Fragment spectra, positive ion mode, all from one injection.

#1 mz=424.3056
tall (>25%): 166.1227 [C10H16NO+] 168.1383 [C10H18NO+] 194.1174 [C11H16NO2+] 271.1689 279.2061 335.2365 [C24H31O+] 353.2477 [C24H33O2+] 371.2581 [C24H35O3+]. medium (5-25%): 110.0601 235.1482 245.1535 253.1584 317.2260 389.2688 [C24H37O4+].
Identity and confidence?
Composition C24H42NO5+; not identified further. (p = 0.99). Observed at 4.6 min.

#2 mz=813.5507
tall (>25%): 307.2415 [C23H31+] 325.2527 [C23H33O+] 353.2478 [C24H33O2+] 371.2585 [C24H35O3+] 389.2689 [C24H37O4+]. medium (5-25%): 81.0337 [C5H5O+] 93.0700 [C7H9+] 131.0855 [C10H11+] 197.1322 [C15H17+] 213.1640 [C16H21+] 243.1379 [C16H19O2+] 335.2367 [C24H31O+] 354.2513 407.2790 [C24H39O5+].
Identity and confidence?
Composition C48H77O10+; not identified further. Likely class: Steroids and steroid derivatives. (p = 1.00). Observed at 4.1 min.

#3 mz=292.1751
tall (>25%): 95.0855 [C7H11+]. medium (5-25%): 67.0545 [C5H7+] 155.1066 [C9H15O2+] 166.0862 215.1278 [C11H19O4+]. short (<5%): 93.0699 96.0888 113.0960.
Best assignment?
C13H26NO6+; most likely C13H22O6 as [M+NH4]+. No structure assigned. Likely class: Carboxylic acids and derivatives. (p = 0.99). Observed at 4.4 min.

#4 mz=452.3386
tall (>25%): 95.0866 110.0713 156.0768 187.1481 [C14H19+] 285.1844 363.2687 [C26H35O+] 381.2789 [C26H37O2+] 399.2897 [C26H39O3+]. medium (5-25%): 81.0711 107.0855 [C8H11+] 145.1012 [C11H13+] 205.1224 [C13H17O2+] 267.1751 417.2999 [C26H41O4+].
Annotation?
C26H46NO5+; most likely C26H42O5 as [M+NH4]+. No structure assigned. Likely class: Steroids and steroid derivatives. (p = 0.96). Observed at 4.4 min.

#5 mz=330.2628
tall (>25%): 130.1226 [C7H16NO+]. medium (5-25%): 95.0855 [C7H11+] 128.1433 [C8H18N+] 295.2260 [C18H31O3+] 330.2642 [C18H36NO4+ precursor]. short (<5%): 67.0545 69.0702 71.0494 81.0700 113.0960 [C7H13O+] 131.1261 173.1173 277.2157 [C18H29O2+] 312.2524.
What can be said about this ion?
Composition C18H36NO4+; not identified further. (p = 0.99). Observed at 4.4 min.

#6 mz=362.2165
tall (>25%): 107.0855 [C8H11+] 147.1169 [C11H15+] 165.1275 [C11H17O+] 225.1487 [C13H21O3+]. medium (5-25%): 79.0545 [C6H7+] 81.0700 [C6H9+] 93.0700 [C7H9+] 95.0855 [C7H11+] 105.0699 [C8H9+] 119.0856 [C9H11+] 121.1012 [C9H13+] 123.1171 [C9H15+] 280.1900 [C16H26NO3+] 285.1701 [C15H25O5+].
Annotation?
C17H32NO7+; most likely C17H28O7 as [M+NH4]+. No structure assigned. Likely class: Carboxylic acids and derivatives. (p = 0.97). Observed at 4.6 min.

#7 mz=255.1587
tall (>25%): 195.1379 [C12H19O2+]. medium (5-25%): 57.0703 [C4H9+] 95.0855 [C7H11+] 109.1012 [C8H13+] 137.0960 [C9H13O+] 139.0753 [C8H11O2+] 149.1325 [C11H17+] 151.1481 [C11H19+] 167.1430 [C11H19O+] 196.1414 255.1583 [C14H23O4+ precursor]. short (<5%): 125.0960 [C8H13O+] 135.0804 [C9H11O+] 191.1431 [C13H19O+].
Identity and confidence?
Composition C14H23O4+; not identified further. (p = 0.99). Observed at 4.6 min.

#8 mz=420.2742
tall (>25%): 321.2211 [C23H29O+] 339.2321 [C23H31O2+] 349.2166 [C24H29O2+] 367.2271 [C24H31O3+] 385.2375 [C24H33O4+]. medium (5-25%): 147.1168 [C11H15+] 159.1169 [C12H15+] 197.1325 [C15H17+] 257.1534 303.2102 331.2055 368.2304 386.2411 403.2482 [C24H35O5+].
Best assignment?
[M+NH4]+ of C24H34O5. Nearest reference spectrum Dehydrocholic acid, C(CC(C)C1CCC2C3C(=O)CC4CC(=O)CCC4(C)C3CC(=O)C12C)C(=O)O; the fit is partial, so an isomer is as likely. Belongs to Lipids and lipid-like molecules > Steroids and steroid derivatives. Observed at 4.4 min.

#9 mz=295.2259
tall (>25%): 67.0546 [C5H7+] 71.0858 [C5H11+] 79.0544 [C6H7+] 81.0700 [C6H9+] 93.0699 [C7H9+] 95.0855 [C7H11+] 97.1012 [C7H13+] 99.0804 [C6H11O+] 107.0855 [C8H11+] 109.1012 [C8H13+] 125.0961 [C8H13O+] 151.1118 [C10H15O+] 277.2157 [C18H29O2+] 295.2256 [C18H31O3+ precursor].
Best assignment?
FA 18:3;O, C18H30O3, [M+H]+ (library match). Belongs to fatty acid. Observed at 4.4 min.

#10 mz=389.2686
tall (>25%): 271.1689 [C18H23O2+] 317.2260 [C24H29+] 335.2365 [C24H31O+] 353.2475 [C24H33O2+] 371.2579 [C24H35O3+]. medium (5-25%): 95.0855 [C7H11+] 145.1011 [C11H13+] 157.1012 [C12H13+] 199.1480 [C15H19+] 209.1325 [C16H17+] 227.1431 [C16H19O+] 235.1481 245.1533 [C16H21O2+] 253.1584.
Best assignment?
Composition C24H37O4+; not identified further. Likely class: Steroids and steroid derivatives. (p = 1.00). Observed at 4.5 min.

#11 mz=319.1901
tall (>25%): 163.0754 [C10H11O2+] 165.0911 [C10H13O2+] 319.1902 [C19H27O4+ precursor]. medium (5-25%): 135.0804 [C9H11O+] 149.0962 [C10H13O+] 151.0754 [C9H11O2+] 177.0910 [C11H13O2+] 189.0910 [C12H13O2+] 191.1067 [C12H15O2+] 203.1066 [C13H15O2+] 205.1224 [C13H17O2+] 283.1685 [C19H23O2+] 301.1798 [C19H25O3+]. short (<5%): 107.0855 [C8H11+].
Which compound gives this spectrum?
Composition C19H27O4+; not identified further. (p = 1.00). Observed at 4.5 min.

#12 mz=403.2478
tall (>25%): 197.1323 [C15H17+] 321.2209 [C23H29O+] 339.2319 [C23H31O2+] 349.2163 [C24H29O2+] 367.2268 [C24H31O3+] 385.2372 [C24H33O4+]. medium (5-25%): 159.1168 [C12H15+] 195.1167 [C15H15+] 211.1480 [C16H19+] 241.1222 [C16H17O2+] 257.1534 [C17H21O2+] 303.2100 [C23H27+] 331.2051 [C24H27O+] 368.2301.
What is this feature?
Level 2: Dehydrocholic acid | C24H34O5 | [M+H]+ | CC(CCC(=O)O)C1CCC2C3C(=O)CC4CC(=O)CCC4(C)C3CC(=O)C12C. (Steroids and steroid derivatives) Possibly an in-source product of scan 8. Observed at 4.4 min.

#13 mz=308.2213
tall (>25%): 290.2107 [C18H28NO2+] 308.2201 [C18H30NO3+ precursor]. medium (5-25%): 57.0340 [C3H5O+]. short (<5%): 57.0704 [C4H9+] 59.0496 [C3H7O+] 69.0704 [C5H9+] 81.0700 [C6H9+] 84.0808 [C5H10N+] 85.0648 [C5H9O+] 86.0966 [C5H12N+] 99.0803 [C6H11O+] 157.1224 [C9H17O2+] 291.1925 291.2154.
Identity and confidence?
Composition C18H30NO3+; not identified further. (p = 0.97). Observed at 4.2 min.

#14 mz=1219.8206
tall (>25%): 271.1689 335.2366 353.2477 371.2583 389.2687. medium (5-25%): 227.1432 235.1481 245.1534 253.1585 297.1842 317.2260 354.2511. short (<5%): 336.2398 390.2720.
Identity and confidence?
Not annotated. Observed at 4.6 min.

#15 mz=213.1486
tall (>25%): 71.0494 [C4H7O+] 95.0855 [C7H11+] 107.0856 [C8H11+] 135.1168 [C10H15+]. medium (5-25%): 67.0546 [C5H7+] 69.0702 [C5H9+] 79.0544 [C6H7+] 81.0700 [C6H9+] 83.0857 [C6H11+] 93.0699 [C7H9+] 97.0648 [C6H9O+] 109.1013 [C8H13+] 153.1273 [C10H17O+]. short (<5%): 55.0547 [C4H7+].
Annotation?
Composition C12H21O3+; not identified further. (p = 1.00). Observed at 4.5 min.

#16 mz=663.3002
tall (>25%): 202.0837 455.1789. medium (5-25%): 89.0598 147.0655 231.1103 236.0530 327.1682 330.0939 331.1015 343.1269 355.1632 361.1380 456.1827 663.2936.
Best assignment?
No annotation. Observed at 4.3 min.

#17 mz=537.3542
tall (>25%): 89.0597 129.0659 [C5H9N2O2+] 130.0500 [C5H8NO3+] 130.0863 147.0764 [C5H11N2O3+] 319.2417 337.2519 483.3224 [C29H43N2O4+]. medium (5-25%): 84.0445 [C4H6NO+] 84.0809 86.0965 128.0707 132.1020 209.1326 [C16H17+].
Which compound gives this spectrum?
Tentative: Gln-CA (C29H48N2O7, [M+H]+), CC(CCC(=O)NC(CCC(N)=O)C(=O)O)C1CCC2C3C(O)CC4CC(O)CCC4(C)C3CC(O)C12C, or a close isomer. Alternative with the same formula: Gln-aMCA (CC(CCC(=O)NC(CCC(N)=O)C(=O)O)C1CCC2C3C(O)C(O)C4CC(O)CCC4(C)C3CCC12C). Observed at 4.3 min.

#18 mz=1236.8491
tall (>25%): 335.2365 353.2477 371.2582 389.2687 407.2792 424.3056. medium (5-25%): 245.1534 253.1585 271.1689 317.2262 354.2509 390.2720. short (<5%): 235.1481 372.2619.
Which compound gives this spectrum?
No confident match or formula. Observed at 4.6 min.

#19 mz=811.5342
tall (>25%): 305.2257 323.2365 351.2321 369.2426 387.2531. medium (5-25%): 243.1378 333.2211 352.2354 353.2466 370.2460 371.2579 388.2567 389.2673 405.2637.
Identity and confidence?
No annotation. Observed at 4.3 min.

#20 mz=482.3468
tall (>25%): 81.0701 [C6H9+] 84.0809 93.0699 [C7H9+] 95.0855 [C7H11+] 107.0856 [C8H11+] 109.1012 [C8H13+] 121.1011 [C9H13+] 135.1168 [C10H15+] 151.0755 [C9H11O2+] 177.0911 [C11H13O2+] 191.1067 [C12H15O2+] 393.2795 [C27H37O2+] 411.2891 [C27H39O3+] 482.3488 [C27H48NO6+ precursor].
What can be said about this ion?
Composition C27H48NO6+; not identified further. (p = 0.92). Observed at 4.7 min.

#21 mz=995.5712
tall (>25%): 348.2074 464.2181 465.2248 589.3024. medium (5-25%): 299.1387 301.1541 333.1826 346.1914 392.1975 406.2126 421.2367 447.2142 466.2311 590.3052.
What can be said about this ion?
Unknown. Observed at 4.6 min.

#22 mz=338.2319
tall (>25%): 85.0285 [C4H5O2+] 279.1586 [C16H23O4+] 338.2323 [C19H32NO4+ precursor]. medium (5-25%): 60.0812 [C3H10N+] 79.0544 [C6H7+] 81.0700 [C6H9+] 93.0699 [C7H9+] 107.0855 [C8H11+] 149.1326 [C11H17+] 177.1274 [C12H17O+] 182.0812 [C9H12NO3+]. short (<5%): 70.0654 95.0855 [C7H11+] 121.1012.
What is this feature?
[M+H]+ of CAR 12:3, C19H31NO4 (rule-based lipid annotation). Observed at 4.6 min.

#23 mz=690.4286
tall (>25%): 89.0598 [C4H9O2+] 215.1280 [C11H19O4+]. medium (5-25%): 97.1012 [C7H13+] 125.0961 [C8H13O+] 133.0860 259.1537 [C13H23O5+] 303.1798 [C15H27O6+]. short (<5%): 70.0654 86.0965 87.0441 216.1313 219.1128 229.1546 347.2070.
Best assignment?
C31H64NO15+; most likely C31H60O15 as [M+NH4]+. No structure assigned. (p = 0.95). Observed at 4.1 min.
Structure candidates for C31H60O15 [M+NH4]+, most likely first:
  0.20 O=C(O)CCCCCCCC(=O)OCCOCCOCCOCCOCCOCCOCCOCCOCCOCCOCCO (in silico)
  0.80 not listed

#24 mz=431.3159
tall (>25%): 175.1118 [C12H15O+] 235.1329 [C14H19O3+]. medium (5-25%): 81.0700 [C6H9+] 95.0855 [C7H11+] 105.0699 [C8H9+] 107.0854 [C8H11+] 109.1012 [C8H13+] 119.0855 [C9H11+] 121.1012 [C9H13+] 131.0855 [C10H11+] 133.1011 146.0269 157.1013 [C12H13+] 295.1535.
Identity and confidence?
Composition C27H43O4+; not identified further. (p = 0.95). Observed at 4.4 min.

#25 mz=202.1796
tall (>25%): 174.1853 [C10H24NO+] 184.1696 [C11H22NO+] 202.1801 [C11H24NO2+ precursor]. medium (5-25%): 57.0704 [C4H9+] 62.0605 [C2H8NO+] 71.0858 [C5H11+] 72.0447 [C3H6NO+] 156.1747 [C10H22N+] 184.1338. short (<5%): 58.0656 175.1888 185.1730.
What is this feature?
C11H24NO2+; most likely C11H23NO2 as [M+H]+. No structure assigned. Likely class: Carboxylic acids and derivatives. (p = 0.99). Observed at 4.6 min.
Structure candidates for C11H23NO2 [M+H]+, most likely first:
  0.19 CCCCCCCCN(C=O)CCO (in silico)
  0.81 not listed

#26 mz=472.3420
tall (>25%): 84.0809 [C5H10N+]. medium (5-25%): 81.0701 [C6H9+] 95.0855 [C7H11+] 102.0914 [C5H12NO+] 109.1012 [C8H13+] 114.1278 [C7H16N+] 165.0912 [C10H13O2+] 472.3415 [C29H46NO4+ precursor]. short (<5%): 93.0700 [C7H9+] 107.0855 [C8H11+] 119.0856 [C9H11+] 121.1012 [C9H13+] 133.1012 135.1169.
Best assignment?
Composition C29H46NO4+; not identified further. (p = 1.00). Observed at 4.7 min.

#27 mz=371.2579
tall (>25%): 197.1324 [C15H17+] 243.1378 [C16H19O2+] 307.2414 [C23H31+] 325.2523 [C23H33O+] 353.2479 [C24H33O2+] 371.2585 [C24H35O3+ precursor]. medium (5-25%): 89.0597 145.1012 [C11H13+] 147.1169 [C11H15+] 159.1169 [C12H15+] 199.1481 [C15H19+] 211.1482 [C16H19+] 213.1639 [C16H21+] 335.2369 [C24H31O+].
What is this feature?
Composition C24H35O3+; not identified further. Likely class: Steroids and steroid derivatives. (p = 1.00). Observed at 4.1 min.

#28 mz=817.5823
tall (>25%): 355.2634 [C24H35O2+] 373.2738 [C24H37O3+]. medium (5-25%): 213.1637 [C16H21+] 337.2522 [C24H33O+] 356.2667. short (<5%): 105.0699 107.0855 145.1012 147.1168 159.1168 [C12H15+] 227.1792 241.1951 319.2418 [C24H31+] 374.2774.
What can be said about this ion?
Composition C48H81O10+; not identified further. Likely class: Steroids and steroid derivatives. (p = 1.00). Observed at 4.3 min.
Structure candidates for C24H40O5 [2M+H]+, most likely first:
  0.30 Muricholic acid, CC(CCC(=O)O)C1CCC2C3C(O)C(O)C4CC(O)CCC4(C)C3CCC12C
  0.70 not listed

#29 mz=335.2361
tall (>25%): 209.1325 [C16H17+] 227.1432 [C16H19O+] 317.2261 [C24H29+] 335.2366 [C24H31O+ precursor]. medium (5-25%): 85.0649 [C5H9O+] 95.0855 [C7H11+] 183.1168 [C14H15+] 199.1480 [C15H19+] 210.1359 223.1483 [C17H19+] 235.1482 [C18H19+] 253.1586 [C18H21O+] 291.2102 [C22H27+] 318.2298.
Identity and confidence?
Ion formula probably C24H31O+. (p = 0.85). Observed at 4.6 min.

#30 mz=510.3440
tall (>25%): 74.0603 102.0549 [C4H8NO2+] 120.0655 [C4H10NO3+ (piece *NC(C(=O)O)C(C)O)] 209.1325 [C16H17+] 319.2417 337.2522 456.3109 [C28H42NO4+]. medium (5-25%): 81.0700 [C6H9+] 95.0855 [C7H11+] 107.0855 [C8H11+] 159.1168 [C12H15+] 202.1073 [C9H16NO4+ (piece *C(C)CCC(=O)NC(C(=O)O)C(C)O)] 213.1637 [C16H21+] 227.1434 [C16H19O+].
What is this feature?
C28H47NO7, seen as [M+H]+. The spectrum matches Thr-CA, CC(O)C(NC(=O)CCC(C)C1CCC2C3C(O)CC4CC(O)CCC4(C)C3CC(O)C12C)C(=O)O (MSI level 2). Stereochemistry is not determined. Observed at 4.4 min.

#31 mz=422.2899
tall (>25%): 177.0909 [C11H13O2+] 351.2322 [C24H31O2+] 369.2426 [C24H33O3+]. medium (5-25%): 81.0700 [C6H9+] 84.0809 95.0855 [C7H11+] 107.0856 [C8H11+] 149.1326 [C11H17+] 191.1065 [C12H15O2+] 195.1377 [C12H19O2+] 209.1325 [C16H17+] 333.2208 [C24H29O+] 370.2460 387.2533 [C24H35O4+].
What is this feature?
Composition C24H40NO5+; not identified further. Likely class: Steroids and steroid derivatives. (p = 1.00). Observed at 4.7 min.

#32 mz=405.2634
tall (>25%): 323.2366 [C23H31O+] 341.2477 [C23H33O2+] 351.2320 [C24H31O2+] 369.2426 [C24H33O3+] 387.2530 [C24H35O4+]. medium (5-25%): 107.0855 [C8H11+] 145.1011 [C11H13+] 147.1168 [C11H15+] 159.1168 [C12H15+] 197.1323 [C15H17+] 243.1377 [C16H19O2+] 305.2256 [C23H29+] 333.2211 [C24H29O+] 370.2455.
What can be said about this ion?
Neutral formula C24H36O5 ([M+H]+); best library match 3a-7,12-diketo-cholanic-acid, SMILES CC(CCC(=O)O)C1CCC2C3C(=O)CC4CC(O)CCC4(C)C3CC(=O)C12C. Stereochemistry is not determined. Compound class: Lipids and lipid-like molecules > Steroids and steroid derivatives. Observed at 4.2 min.

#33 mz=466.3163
tall (>25%): 76.0395 [C2H6NO2+] 209.1326 [C16H17+] 227.1435 [C16H19O+] 319.2419 [C24H31+] 337.2523 [C24H33O+] 412.2849 [C26H38NO3+]. medium (5-25%): 81.0700 [C6H9+] 95.0855 [C7H11+] 109.1012 [C8H13+] 158.0813 [C7H12NO3+ (piece *C(C)CCC(O)=NCC(=O)O)] 159.1169 [C12H15+] 199.1480 [C15H19+] 213.1638 [C16H21+] 413.3006.
Identity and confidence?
Putatively glycocholic acid (C26H43NO6, [M+H]+): CC(CCC(O)=NCC(=O)O)C1CCC2C3C(O)CC4CC(O)CCC4(C)C3CC(O)C12C. Class: Steroids and steroid derivatives. Observed at 4.5 min.

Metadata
Source: Homo sapiens
Acquired on: Q Exactive
Study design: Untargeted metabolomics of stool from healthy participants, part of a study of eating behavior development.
Material: stool
Method: C18 RP-UHPLC, Q Exactive, positive mode
Clinical group: healthy
Extract: ethanol-water (9:1)
Study: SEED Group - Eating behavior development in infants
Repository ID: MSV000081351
